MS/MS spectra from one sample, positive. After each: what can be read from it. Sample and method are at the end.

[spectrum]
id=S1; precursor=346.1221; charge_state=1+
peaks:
(346.1221) 1.00 (C17H20N3O3S+ (precursor))
(182.0638) 0.96 (C9H12NOS+)
(165.0660) 0.57 (C8H9N2O2+)
(168.1021) 0.35 (C9H14NO2+)
(151.0994) 0.34 (C9H13NO+•)
(120.0810) 0.20 (C8H10N+)
(136.0761) 0.19 (C8H10NO+)
(313.1422) 0.16 (C17H19N3O3+•)
(150.0915) 0.11 (C9H12NO+)
(183.0673) 0.09
Call: Composition C17H20N3O3S+; not identified further. Class: Benzimidazoles. Estimated probability 1.00. tR 2.6 min.

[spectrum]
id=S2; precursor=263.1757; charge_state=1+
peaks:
(263.1755) 1.00 (C15H23N2O2+ (precursor))
(220.1207) 0.43 (C12H16N2O2+•)
(120.0810) 0.06 (C8H10N+)
(116.0709) 0.06 (C5H10NO2+)
(221.1249) 0.05
(189.0551) 0.05
(179.0373) 0.04
(229.0863) 0.03
(99.0442) 0.03 (C5H7O2+)
(187.0762) 0.03
Call: Composition C15H23N2O2+; not identified further. Estimated probability 0.95. tR 2.7 min.

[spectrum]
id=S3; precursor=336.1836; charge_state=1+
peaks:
(247.0997) 1.00 (C14H16ClN2+)
(336.1836) 0.57 (C18H27ClN3O+ (precursor))
(120.0810) 0.29
(158.1540) 0.28 (C9H20NO+)
(177.1025) 0.26
(249.0966) 0.16
(248.1031) 0.14
(143.1182) 0.10
(86.0965) 0.10
(102.0914) 0.08 (C5H12NO+)
Call: [M+H]+ of C18H26ClN3O. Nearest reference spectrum Hydroxychloroquine, CCN(CCO)CCCC(C)Nc1ccnc2cc(Cl)ccc12; the fit is partial, so an isomer is as likely. Compound class: Organoheterocyclic compounds > Quinolines and derivatives. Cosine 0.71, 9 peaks. tR 2.8 min.

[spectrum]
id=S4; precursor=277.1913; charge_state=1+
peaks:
(277.1913) 1.00 (C16H25N2O2+ (precursor))
(246.1490) 0.18 (C15H20NO2+)
(234.1365) 0.12 (C13H18N2O2+•)
(137.0602) 0.11 (C8H9O2+)
(163.0755) 0.07 (C10H11O2+)
(70.0655) 0.05 (C4H8N+)
(151.0756) 0.05 (C9H11O2+)
(107.0493) 0.04 (C7H7O+)
(96.0809) 0.04 (C6H10N+)
(131.0495) 0.04 (C9H7O+)
Call: Ion C16H25N2O2+, likely [M+H]+ of C16H24N2O2; structure open. Class: Phenols. Estimated probability 0.92. tR 2.9 min.
Structure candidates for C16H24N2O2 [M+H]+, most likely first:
  CNCCCC(C#N)(c1ccc(O)c(OC)c1)C(C)C (0.49)
  CCCC(C#N)(CCCNC)c1ccc(O)c(OC)c1 (0.11)
  other (0.40)

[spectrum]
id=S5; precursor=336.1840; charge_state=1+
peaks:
(247.0998) 1.00 (C14H16ClN2+)
(336.1840) 0.58 (C18H27ClN3O+ (precursor))
(158.1541) 0.27 (C9H20NO+)
(182.0816) 0.22
(164.0707) 0.22
(248.1032) 0.16
(249.0968) 0.15
(179.1434) 0.09
(256.0690) 0.08
(161.1326) 0.07
Call: Tentative: Hydroxychloroquine (C18H26ClN3O, [M+H]+), CCN(CCO)CCCC(C)Nc1ccnc2cc(Cl)ccc12, or a close isomer. Class: Organoheterocyclic compounds > Quinolines and derivatives. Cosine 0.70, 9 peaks. tR 3.0 min.

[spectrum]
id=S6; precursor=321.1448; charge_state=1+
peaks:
(285.1236) 1.00 (C16H17N2O3+)
(258.1126) 0.37 (C15H16NO3+)
(243.1131) 0.23 (C14H15N2O2+)
(303.1343) 0.19 (C16H19N2O4+)
(286.1269) 0.18
(257.1286) 0.13 (C15H17N2O2+)
(304.1186) 0.12 (C16H18NO5+)
(164.0707) 0.07 (C9H10NO2+)
(91.8895) 0.06
(140.0711) 0.05 (C7H10NO2+)
Call: Ion C16H21N2O5+, likely [M+H]+ of C16H20N2O5; structure open. Estimated probability 0.88. tR 3.0 min.

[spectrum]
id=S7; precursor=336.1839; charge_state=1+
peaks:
(247.0998) 1.00 (C14H16ClN2+)
(336.1842) 0.75 (C18H27ClN3O+ (precursor))
(158.1540) 0.39 (C9H20NO+)
(249.0966) 0.26
(248.1031) 0.20
(292.2274) 0.15
(274.2164) 0.13
(124.0760) 0.09
(102.0914) 0.07 (C5H12NO+)
(91.8882) 0.05
Call: [M+H]+ of C18H26ClN3O. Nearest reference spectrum Hydroxychloroquine, CCN(CCO)CCCC(C)Nc1ccnc2cc(Cl)ccc12; the fit is partial, so an isomer is as likely. Compound class: Organoheterocyclic compounds / Quinolines and derivatives. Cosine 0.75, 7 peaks. tR 3.4 min.

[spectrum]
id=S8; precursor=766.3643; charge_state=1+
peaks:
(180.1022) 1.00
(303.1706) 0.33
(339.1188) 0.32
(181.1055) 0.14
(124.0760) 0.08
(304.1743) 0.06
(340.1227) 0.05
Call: No confident match or formula. tR 3.4 min.

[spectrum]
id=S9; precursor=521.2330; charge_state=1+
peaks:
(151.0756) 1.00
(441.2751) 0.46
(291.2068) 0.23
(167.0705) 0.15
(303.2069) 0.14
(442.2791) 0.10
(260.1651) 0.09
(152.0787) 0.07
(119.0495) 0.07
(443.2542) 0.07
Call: Not annotated. tR 3.6 min.

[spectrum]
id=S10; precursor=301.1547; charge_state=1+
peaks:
(180.1022) 1.00 (C10H14NO2+)
(124.0760) 0.14 (C7H10NO+)
(122.0603) 0.14 (C7H8NO+)
(301.1553) 0.06 (C17H21N2O3+ (precursor))
(181.1056) 0.05
(84.0810) 0.05 (C5H10N+)
(138.0918) 0.04
Call: Composition C17H21N2O3+; not identified further. May be an in-source fragment. Estimated probability 0.98. tR 3.7 min.

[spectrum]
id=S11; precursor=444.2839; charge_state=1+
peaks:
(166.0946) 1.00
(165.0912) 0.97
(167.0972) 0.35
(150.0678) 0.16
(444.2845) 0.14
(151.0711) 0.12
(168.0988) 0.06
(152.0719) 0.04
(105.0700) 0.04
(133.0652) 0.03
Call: Unknown. tR 3.7 min.

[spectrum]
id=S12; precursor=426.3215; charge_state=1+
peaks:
(355.2633) 1.00 (C24H35O2+)
(356.2667) 0.28
(373.2739) 0.17 (C24H37O3+)
(337.2527) 0.10 (C24H33O+)
(213.1640) 0.09 (C16H21+)
(319.2422) 0.06
(241.1951) 0.06
(159.1169) 0.05 (C12H15+)
(374.2773) 0.05
(145.1015) 0.05 (C11H13+)
Call: [M+NH4]+ of cholic acid (C24H40O5); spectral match. CC(CCC(=O)O)C1CCC2C3C(O)CC4CC(O)CCC4(C)C3CC(O)C12C. (Steroids and steroid derivatives). tR 3.8 min.

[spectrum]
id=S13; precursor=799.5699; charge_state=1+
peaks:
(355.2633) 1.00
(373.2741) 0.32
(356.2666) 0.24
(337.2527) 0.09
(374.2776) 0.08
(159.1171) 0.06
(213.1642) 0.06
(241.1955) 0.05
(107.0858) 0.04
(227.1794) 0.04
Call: Not annotated. tR 3.8 min.

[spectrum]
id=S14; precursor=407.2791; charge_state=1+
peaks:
(325.2529) 1.00 (C23H33O+)
(353.2477) 0.92 (C24H33O2+)
(371.2583) 0.91 (C24H35O3+)
(355.2635) 0.62
(307.2423) 0.36 (C23H31+)
(335.2376) 0.36 (C24H31O+)
(213.1640) 0.35 (C16H21+)
(147.1172) 0.34 (C11H15+)
(389.2690) 0.31 (C24H37O4+)
(199.1485) 0.30 (C15H19+)
Call: Level 2: 3-alpha-7-beta-12-keto | C24H38O5 | [M+H]+ | CC(CCC(=O)O)C1CCC2C3C(O)CC4CC(O)CCC4(C)C3CC(=O)C12C. (Steroids and steroid derivatives). tR 3.8 min.

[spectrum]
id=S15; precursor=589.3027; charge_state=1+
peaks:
(343.1655) 1.00 (C19H23N2O4+)
(355.2635) 0.29 (C24H35O2+)
(180.1022) 0.20 (C10H14NO2+)
(344.1691) 0.18
(373.2737) 0.15
(356.2666) 0.10
(374.2780) 0.08
(301.1552) 0.05 (C17H21N2O3+)
(299.1392) 0.04 (C17H19N2O3+)
(303.1705) 0.03
Call: Ion C33H41N4O6+, likely [M+H]+ of C33H40N4O6; structure open. Class: Tetrapyrroles and derivatives. Estimated probability 0.93. tR 3.9 min.
Structure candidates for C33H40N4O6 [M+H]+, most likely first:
  C=CC1=C(C)C(CC2=NC(=Cc3[nH]c(CC4NC(=O)C(C)=C4CC)c(C)c3CCC(=O)O)C(CCC(=O)O)=C2C)NC1=O (0.40)
  other (0.60)

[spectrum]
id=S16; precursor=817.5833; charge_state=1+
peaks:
(355.2633) 1.00 (C24H35O2+)
(373.2738) 0.74 (C24H37O3+)
(356.2667) 0.25
(374.2773) 0.18
(337.2527) 0.14 (C24H33O+)
(247.1694) 0.09 (C16H23O2+)
(319.2422) 0.06 (C24H31+)
(213.1640) 0.06 (C16H21+)
(245.1537) 0.06 (C16H21O2+)
(159.1169) 0.06 (C12H15+)
Call: Composition C48H81O10+; not identified further. Class: Steroids and steroid derivatives. Estimated probability 1.00. tR 4.0 min.
Structure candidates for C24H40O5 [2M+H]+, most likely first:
  cholic acid, CC(CCC(=O)O)C1CCC2C3C(O)CC4CC(O)CCC4(C)C3CC(O)C12C (0.30)
  other (0.70)

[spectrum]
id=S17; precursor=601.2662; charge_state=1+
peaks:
(299.1393) 1.00 (C17H19N2O3+)
(300.1430) 0.19
(285.1237) 0.14 (C16H17N2O3+)
(303.1343) 0.10 (C16H19N2O4+)
(301.1562) 0.07 (C17H21N2O3+)
(243.1129) 0.05 (C14H15N2O2+)
(271.1444) 0.04 (C16H19N2O2+)
Call: Composition C33H37N4O7+; not identified further. Class: Tetrapyrroles and derivatives. Estimated probability 0.95. tR 4.2 min.

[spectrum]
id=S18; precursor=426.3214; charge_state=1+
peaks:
(355.2634) 1.00 (C24H35O2+)
(373.2739) 0.33 (C24H37O3+)
(356.2668) 0.28
(374.2773) 0.11
(337.2528) 0.07 (C24H33O+)
(213.1641) 0.07 (C16H21+)
(245.1537) 0.06
(159.1169) 0.05 (C12H15+)
(319.2422) 0.05
(199.1487) 0.04 (C15H19+)
Call: Neutral formula C24H40O5 ([M+NH4]+); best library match cholic acid, SMILES C1CC(C(C)CCC(=O)O)C2(C)C(O)CC3C(C(O)CC4CC(O)CCC43C)C12. No standard was run, so an isomer is possible. Belongs to Lipids and lipid-like molecules / Steroids and steroid derivatives. tR 4.3 min.

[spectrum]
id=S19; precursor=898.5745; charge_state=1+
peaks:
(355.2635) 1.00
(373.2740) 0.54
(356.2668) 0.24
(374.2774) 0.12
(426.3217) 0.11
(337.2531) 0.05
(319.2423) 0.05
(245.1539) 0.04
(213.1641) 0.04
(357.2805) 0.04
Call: Unassigned. tR 4.3 min.

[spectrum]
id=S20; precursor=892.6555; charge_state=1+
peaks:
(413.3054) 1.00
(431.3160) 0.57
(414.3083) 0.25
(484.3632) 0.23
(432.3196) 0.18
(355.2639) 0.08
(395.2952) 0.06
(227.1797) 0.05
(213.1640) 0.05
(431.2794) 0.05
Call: Not annotated. tR 4.3 min.

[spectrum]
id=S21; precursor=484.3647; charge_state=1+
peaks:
(413.3054) 1.00 (C27H41O3+)
(162.1126) 0.50 (C7H16NO3+)
(431.3159) 0.34 (C27H43O4+)
(414.3086) 0.27
(159.1170) 0.12 (C12H15+)
(145.1015) 0.09 (C11H13+)
(432.3185) 0.08
(395.2943) 0.08 (C27H39O2+)
(95.0856) 0.08 (C7H11+)
(227.1794) 0.07 (C17H23+)
Call: Composition C27H50NO6+; not identified further. Class: Steroids and steroid derivatives. Estimated probability 0.99. tR 4.3 min.

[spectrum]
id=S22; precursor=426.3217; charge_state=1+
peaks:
(355.2634) 1.00 (C24H35O2+)
(373.2739) 0.31 (C24H37O3+)
(356.2668) 0.29
(374.2774) 0.09
(213.1641) 0.07 (C16H21+)
(337.2528) 0.07 (C24H33O+)
(245.1537) 0.06
(159.1170) 0.06 (C12H15+)
(319.2422) 0.05
(199.1487) 0.04 (C15H19+)
Call: Putatively cholic acid (C24H40O5, [M+NH4]+): CC(CCC(=O)O)C1CCC2C3C(O)CC4CC(O)CCC4(C)C3CC(O)C12C. Belongs to Steroids and steroid derivatives. tR 4.4 min.

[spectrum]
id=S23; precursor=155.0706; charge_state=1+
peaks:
(95.0493) 1.00 (C6H7O+)
(155.0706) 0.42 (C8H11O3+ (precursor))
(127.0756) 0.23 (C7H11O2+)
(97.0650) 0.16 (C6H9O+)
(67.0546) 0.13 (C5H7+)
(125.0601) 0.11 (C7H9O2+)
(113.9639) 0.11
(113.1075) 0.10
(71.0495) 0.08 (C4H7O+)
(114.0552) 0.07
Call: Composition C8H11O3+; not identified further. Estimated probability 1.00. tR 4.6 min.

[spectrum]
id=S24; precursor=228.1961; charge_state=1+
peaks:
(100.1122) 1.00 (C6H14N+)
(95.0857) 0.89 (C7H11+)
(175.1485) 0.52 (C13H19+)
(109.1015) 0.48 (C8H13+)
(83.0858) 0.41 (C6H11+)
(81.0701) 0.36 (C6H9+)
(67.0546) 0.29 (C5H7+)
(209.1653) 0.29
(193.1594) 0.22 (C13H21O+)
(97.1014) 0.21 (C7H13+)
Call: Composition C13H26NO2+; not identified further. Estimated probability 1.00. tR 4.7 min.

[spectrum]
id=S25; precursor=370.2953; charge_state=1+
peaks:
(85.0286) 1.00 (C4H5O2+)
(370.2954) 0.31 (C21H40NO4+ (precursor))
(60.0813) 0.12 (C3H10N+)
(100.0758) 0.11 (C5H10NO+)
(62.0605) 0.07 (C2H8NO+)
(310.2743) 0.05 (C19H36NO2+)
(268.2638) 0.05 (C17H34NO+)
(86.0319) 0.05
(311.2221) 0.04 (C18H31O4+)
(144.1022) 0.04
Call: acylcarnitine; CAR 14:1; C21H39NO4; [M+H]+. The chain is known only by its carbons and double bonds. tR 4.7 min.

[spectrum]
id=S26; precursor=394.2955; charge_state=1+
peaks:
(85.0285) 1.00 (C4H5O2+)
(394.2955) 0.24 (C23H40NO4+ (precursor))
(60.0813) 0.14 (C3H10N+)
(155.0707) 0.13 (C8H11O3+)
(69.0703) 0.10 (C5H9+)
(197.0814) 0.09 (C10H13O4+)
(81.0701) 0.08 (C6H9+)
(359.2173) 0.07
(95.0857) 0.06 (C7H11+)
(353.2010) 0.06
Call: Composition C23H40NO4+; not identified further. Class: Fatty Acyls. Estimated probability 1.00. tR 4.8 min.

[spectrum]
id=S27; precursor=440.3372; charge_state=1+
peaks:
(165.0912) 1.00 (C10H13O2+)
(85.0286) 0.61 (C4H5O2+)
(440.3377) 0.32 (C25H46NO5+ (precursor))
(369.3157) 0.28
(95.0856) 0.17 (C7H11+)
(121.1015) 0.17 (C9H13+)
(387.3271) 0.16
(81.0701) 0.15 (C6H9+)
(60.0812) 0.14 (C3H10N+)
(370.3183) 0.14
Call: Fragments are those of a acylcarnitine. Mass fits CAR 18:2;O, C25H45NO5, as [M+H]+. tR 4.8 min.

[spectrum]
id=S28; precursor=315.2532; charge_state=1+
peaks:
(81.0701) 1.00 (C6H9+)
(279.2321) 0.98 (C18H31O2+)
(95.0856) 0.93 (C7H11+)
(67.0546) 0.64 (C5H7+)
(71.0859) 0.58 (C5H11+)
(85.1013) 0.56 (C6H13+)
(99.0806) 0.46 (C6H11O+)
(113.0963) 0.45 (C7H13O+)
(109.1014) 0.38 (C8H13+)
(147.1172) 0.32 (C11H15+)
Call: Composition C18H35O4+; not identified further. Class: Fatty Acyls. Estimated probability 1.00. tR 4.8 min.

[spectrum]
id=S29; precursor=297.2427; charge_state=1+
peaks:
(279.2321) 1.00 (C18H31O2+)
(71.0858) 0.79 (C5H11+)
(95.0856) 0.78 (C7H11+)
(81.0701) 0.73 (C6H9+)
(99.0806) 0.67 (C6H11O+)
(85.1013) 0.49 (C6H13+)
(113.0963) 0.43 (C7H13O+)
(147.1171) 0.39 (C11H15+)
(67.0546) 0.37 (C5H7+)
(121.1015) 0.31 (C9H13+)
Call: Composition C18H33O3+; not identified further. Estimated probability 1.00. tR 4.8 min.

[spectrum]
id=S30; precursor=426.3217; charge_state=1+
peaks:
(355.2633) 1.00 (C24H35O2+)
(373.2739) 0.32 (C24H37O3+)
(356.2667) 0.29
(374.2771) 0.08
(359.2171) 0.07
(165.0913) 0.07
(337.2526) 0.06 (C24H33O+)
(213.1642) 0.06 (C16H21+)
(245.1536) 0.06
(159.1170) 0.05 (C12H15+)
Call: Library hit: cholic acid; C24H40O5; [M+NH4]+; CC(CCC(=O)O)C1CCC2C3C(O)CC4CC(O)CCC4(C)C3CC(O)C12C. Compound class: Lipids and lipid-like molecules / Steroids and steroid derivatives. tR 4.8 min.

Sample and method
Organism or sample type: Homo sapiens
Mass spectrometer: Q Exactive
Preparation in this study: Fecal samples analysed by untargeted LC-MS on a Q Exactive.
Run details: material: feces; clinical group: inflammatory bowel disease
Dataset: IBD Stool Samples Metabolomics
